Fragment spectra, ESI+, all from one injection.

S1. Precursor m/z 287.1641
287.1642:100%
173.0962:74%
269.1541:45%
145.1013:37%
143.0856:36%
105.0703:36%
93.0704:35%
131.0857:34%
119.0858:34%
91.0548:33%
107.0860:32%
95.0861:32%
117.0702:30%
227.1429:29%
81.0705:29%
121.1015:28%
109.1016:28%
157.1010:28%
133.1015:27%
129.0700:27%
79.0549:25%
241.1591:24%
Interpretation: Assigned ions: 269.1541 C18H21O2+, 173.0962 C12H13O+, 143.0856 C11H11+. Composition C18H23O3+; not identified further. Confidence 1.00. RT 9.5 min.

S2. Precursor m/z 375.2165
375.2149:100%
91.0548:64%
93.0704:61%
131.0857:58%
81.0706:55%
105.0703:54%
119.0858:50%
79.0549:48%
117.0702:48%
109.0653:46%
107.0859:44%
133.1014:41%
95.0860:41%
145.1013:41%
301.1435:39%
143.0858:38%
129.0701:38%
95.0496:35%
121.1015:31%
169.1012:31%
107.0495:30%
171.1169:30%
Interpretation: Fragment formulas: 105.0703 C8H9+, 93.0704 C7H9+, 91.0548 C7H7+, 81.0706 C6H9+. Composition C22H31O5+; not identified further. Confidence 1.00. RT 9.4 min.

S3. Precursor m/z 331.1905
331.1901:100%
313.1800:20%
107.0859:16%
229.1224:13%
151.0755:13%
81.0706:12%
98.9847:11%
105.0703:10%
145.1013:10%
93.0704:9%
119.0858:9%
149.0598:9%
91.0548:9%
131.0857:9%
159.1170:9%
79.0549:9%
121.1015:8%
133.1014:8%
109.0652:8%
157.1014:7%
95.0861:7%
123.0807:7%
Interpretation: Assigned ions: 313.1800 C20H25O3+, 107.0859 C8H11+. Composition C20H27O4+; not identified further. Confidence 1.00. RT 9.4 min.

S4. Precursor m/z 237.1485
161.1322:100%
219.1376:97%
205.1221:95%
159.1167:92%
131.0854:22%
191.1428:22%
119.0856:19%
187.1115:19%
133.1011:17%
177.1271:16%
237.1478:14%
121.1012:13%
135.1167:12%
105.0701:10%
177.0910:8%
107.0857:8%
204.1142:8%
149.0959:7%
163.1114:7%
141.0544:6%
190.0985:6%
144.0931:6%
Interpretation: Assigned ions: 219.1376 C14H19O2+, 205.1221 C13H17O2+, 161.1322 C12H17+. Likely formula C14H20O3 ([M+H]+, ion C14H21O3+). Confidence 0.90. RT 9.4 min.

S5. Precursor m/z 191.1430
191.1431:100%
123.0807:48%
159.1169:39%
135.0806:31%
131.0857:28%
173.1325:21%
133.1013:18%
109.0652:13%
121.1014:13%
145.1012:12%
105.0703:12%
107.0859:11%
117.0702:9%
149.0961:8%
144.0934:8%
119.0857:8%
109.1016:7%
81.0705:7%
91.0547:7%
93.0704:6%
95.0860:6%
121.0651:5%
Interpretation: Peaks explained: 173.1325 C13H17+, 159.1169 C12H15+, 135.0806 C9H11O+, 123.0807 C8H11O+, 109.0652 C7H9O+, 105.0703 C8H9+. Composition C13H19O+; not identified further. Confidence 1.00. RT 9.5 min.

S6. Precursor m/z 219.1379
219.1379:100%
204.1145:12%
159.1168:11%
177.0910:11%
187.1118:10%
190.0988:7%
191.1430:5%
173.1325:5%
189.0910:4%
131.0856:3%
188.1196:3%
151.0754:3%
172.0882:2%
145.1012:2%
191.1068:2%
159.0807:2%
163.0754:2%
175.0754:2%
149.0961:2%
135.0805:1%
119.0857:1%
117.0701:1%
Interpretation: Main product ions: 187.1118 C13H15O+, 177.0910 C11H13O2+, 159.1168 C12H15+. Composition C14H19O2+; not identified further. Confidence 1.00. RT 9.5 min.

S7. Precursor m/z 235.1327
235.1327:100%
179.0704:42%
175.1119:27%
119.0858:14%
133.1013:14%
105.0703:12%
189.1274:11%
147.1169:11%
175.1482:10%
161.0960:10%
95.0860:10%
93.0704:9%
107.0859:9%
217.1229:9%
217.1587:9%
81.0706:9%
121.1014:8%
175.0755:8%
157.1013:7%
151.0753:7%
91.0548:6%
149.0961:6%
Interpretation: Fragments: 179.0704 C10H11O3+, 175.1119 C12H15O+, 119.0858 C9H11+. Composition C14H19O3+; not identified further. Confidence 1.00. RT 9.4 min.

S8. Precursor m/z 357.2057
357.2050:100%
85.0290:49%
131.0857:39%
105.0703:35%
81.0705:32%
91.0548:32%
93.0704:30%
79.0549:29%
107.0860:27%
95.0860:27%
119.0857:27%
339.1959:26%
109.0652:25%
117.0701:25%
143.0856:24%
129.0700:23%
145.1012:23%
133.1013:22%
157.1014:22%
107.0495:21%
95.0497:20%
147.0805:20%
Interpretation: Fragment formulas: 105.0703 C8H9+, 93.0704 C7H9+, 91.0548 C7H7+, 85.0290 C4H5O2+, 81.0705 C6H9+, 79.0549 C6H7+. Composition C22H29O4+; not identified further. Confidence 1.00. RT 9.4 min.

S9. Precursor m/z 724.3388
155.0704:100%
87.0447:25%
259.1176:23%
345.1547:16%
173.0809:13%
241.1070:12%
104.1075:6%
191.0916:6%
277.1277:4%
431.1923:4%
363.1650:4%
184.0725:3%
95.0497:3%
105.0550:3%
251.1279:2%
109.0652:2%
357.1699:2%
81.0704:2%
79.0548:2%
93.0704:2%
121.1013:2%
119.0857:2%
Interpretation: Composition C32H54NO17+; not identified further. Confidence 1.00. RT 9.4 min.

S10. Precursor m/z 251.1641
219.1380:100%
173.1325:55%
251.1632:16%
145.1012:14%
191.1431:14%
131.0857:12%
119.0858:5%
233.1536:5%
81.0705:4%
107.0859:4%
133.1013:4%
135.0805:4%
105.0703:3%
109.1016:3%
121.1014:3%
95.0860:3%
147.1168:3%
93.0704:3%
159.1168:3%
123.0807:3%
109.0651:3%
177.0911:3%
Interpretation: Assigned ions: 219.1380 C14H19O2+, 191.1431 C13H19O+, 173.1325 C13H17+. Likely formula C15H22O3 ([M+H]+, ion C15H23O3+). Confidence 0.97. RT 9.5 min.

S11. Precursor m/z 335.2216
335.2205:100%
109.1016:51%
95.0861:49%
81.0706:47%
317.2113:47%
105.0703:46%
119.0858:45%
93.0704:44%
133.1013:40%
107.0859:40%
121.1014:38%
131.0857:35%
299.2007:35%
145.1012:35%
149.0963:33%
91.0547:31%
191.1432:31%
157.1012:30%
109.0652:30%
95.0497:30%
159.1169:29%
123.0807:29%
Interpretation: Peaks explained: 109.1016 C8H13+, 95.0861 C7H11+. Composition C20H31O4+; not identified further. Confidence 1.00. RT 9.4 min.

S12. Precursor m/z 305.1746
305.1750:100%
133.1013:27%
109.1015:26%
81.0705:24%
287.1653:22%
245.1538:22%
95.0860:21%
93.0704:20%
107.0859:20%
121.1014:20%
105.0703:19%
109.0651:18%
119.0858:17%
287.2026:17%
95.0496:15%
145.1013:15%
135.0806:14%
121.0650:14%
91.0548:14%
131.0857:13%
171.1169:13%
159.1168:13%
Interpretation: Fragments: 287.1653 C18H23O3+, 245.1538 C16H21O2+, 109.1015 C8H13+, 81.0705 C6H9+. Composition C18H25O4+; not identified further. Confidence 1.00. RT 9.4 min.

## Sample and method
Source given for the study: environmental samples
Mass spectrometer: Q Exactive
Study design: Seawater dissolved organic matter from a California red tide event was profiled by LC-MS/MS in positive mode. Samples were acquired with standard data-dependent acquisition and with IODA-guided acquisition, across several sample types and sites with triplicate injections.
This injection: material: seawater dissolved organic matter; method: DDA acquisition, positive mode
Title: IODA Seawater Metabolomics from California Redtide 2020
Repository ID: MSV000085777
